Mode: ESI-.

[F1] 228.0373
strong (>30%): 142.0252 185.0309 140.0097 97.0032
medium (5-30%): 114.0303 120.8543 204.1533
Fragment formulas: 185.0309 C5H5N4O4-, 142.0252 C4H4N3O3-, 140.0097 C4H2N3O3-, 97.0032 C3HN2O2-. Tentative composition C6H6N5O5-. (p = 0.71). Observed at 2.1 min. Collision energy 57.

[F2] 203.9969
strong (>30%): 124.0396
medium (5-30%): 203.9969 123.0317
Tentative composition C6H6NO5S-. (p = 0.72). Observed at 2.1 min. Collision energy 57.

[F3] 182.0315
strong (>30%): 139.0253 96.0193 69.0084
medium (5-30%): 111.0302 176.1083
Peaks explained: 139.0253 C4H3N4O2-, 96.0193 C3H2N3O-. Ion C5H4N5O3-, likely [M-H]- of C5H5N5O3; structure open. (p = 0.99). Observed at 2.3 min. Collision energy 57.
Chance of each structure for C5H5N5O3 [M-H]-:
Spiroiminodihydantoin, NC1=NC2(NC(=O)NC2=O)C(=O)N1: 21%
5-amino-3,7-dihydropurine-2,6,8-trione, NC12NC(=O)N=C1NC(=O)NC2=O: 9%
2-amino-4-hydroxy-1,9-dihydropurine-6,8-dione, NC1=NC2(O)NC(=O)N=C2C(=O)N1: 6%
none of these: 64%

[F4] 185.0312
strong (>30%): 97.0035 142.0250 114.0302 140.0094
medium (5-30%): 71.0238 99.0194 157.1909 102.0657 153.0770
Peaks explained: 142.0250 C4H4N3O3-, 114.0302 C3H4N3O2-, 97.0035 C3HN2O2-. Tentative composition C5H5N4O4-. (p = 0.80). Observed at 2.1 min. Collision energy 57.

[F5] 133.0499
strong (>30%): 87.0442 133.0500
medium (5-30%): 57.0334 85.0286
Fragments: 87.0442 C4H7O2-, 85.0286 C4H5O2-, 57.0334 C3H5O-. The ion is C5H9O4-. (p = 0.92). Observed at 2.4 min. Collision energy 57.

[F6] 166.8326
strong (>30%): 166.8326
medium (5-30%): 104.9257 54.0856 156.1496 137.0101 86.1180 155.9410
No confident match or formula. Observed at 2.3 min. Collision energy 57.

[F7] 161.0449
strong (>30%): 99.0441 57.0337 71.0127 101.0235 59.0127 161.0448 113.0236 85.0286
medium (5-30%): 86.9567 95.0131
Assigned ions: 99.0441 C5H7O2-, 71.0127 C3H3O2-, 57.0337 C3H5O-. The ion is C6H9O5-. (p = 1.00). Observed at 2.1 min. Collision energy 57.

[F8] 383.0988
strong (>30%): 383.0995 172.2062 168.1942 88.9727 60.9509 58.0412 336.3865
No annotation. Observed at 2.1 min. Collision energy 57.

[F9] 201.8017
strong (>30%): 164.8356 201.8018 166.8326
No confident match or formula. Observed at 2.2 min. Collision energy 57.

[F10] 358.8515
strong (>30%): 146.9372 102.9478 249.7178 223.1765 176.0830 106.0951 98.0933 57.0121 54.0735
Unassigned. Observed at 2.4 min. Collision energy 57.

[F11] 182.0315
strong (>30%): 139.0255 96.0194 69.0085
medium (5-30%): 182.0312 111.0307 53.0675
Fragment formulas: 139.0255 C4H3N4O2-, 96.0194 C3H2N3O-, 69.0085 C2HN2O-. Ion C5H4N5O3-, likely [M-H]- of C5H5N5O3; structure open. (p = 0.99). Observed at 2.2 min. Collision energy 57.
Chance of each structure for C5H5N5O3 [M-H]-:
Spiroiminodihydantoin, NC1=NC2(NC(=O)NC2=O)C(=O)N1: 21%
5-amino-3,7-dihydropurine-2,6,8-trione, NC12NC(=O)N=C1NC(=O)NC2=O: 9%
2-amino-4-hydroxy-1,9-dihydropurine-6,8-dione, NC1=NC2(O)NC(=O)N=C2C(=O)N1: 6%
none of these: 64%

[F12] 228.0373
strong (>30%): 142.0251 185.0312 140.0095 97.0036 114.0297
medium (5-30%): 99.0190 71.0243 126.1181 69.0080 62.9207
Fragments: 185.0312 C5H5N4O4-, 142.0251 C4H4N3O3-, 140.0095 C4H2N3O3-. Tentative composition C6H6N5O5-. (p = 0.71). Observed at 2.2 min. Collision energy 57.

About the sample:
Mass spectrometer: Thermo Q Exactive HF hybrid Orbitrap
Run details: run type: medium control; material: bacterial growth medium; medium: Brain Heart Infusion; chromatography: HILIC; ACQUITY UPLC BEH Amide (150 x 2.1mm,1.7um)
Title: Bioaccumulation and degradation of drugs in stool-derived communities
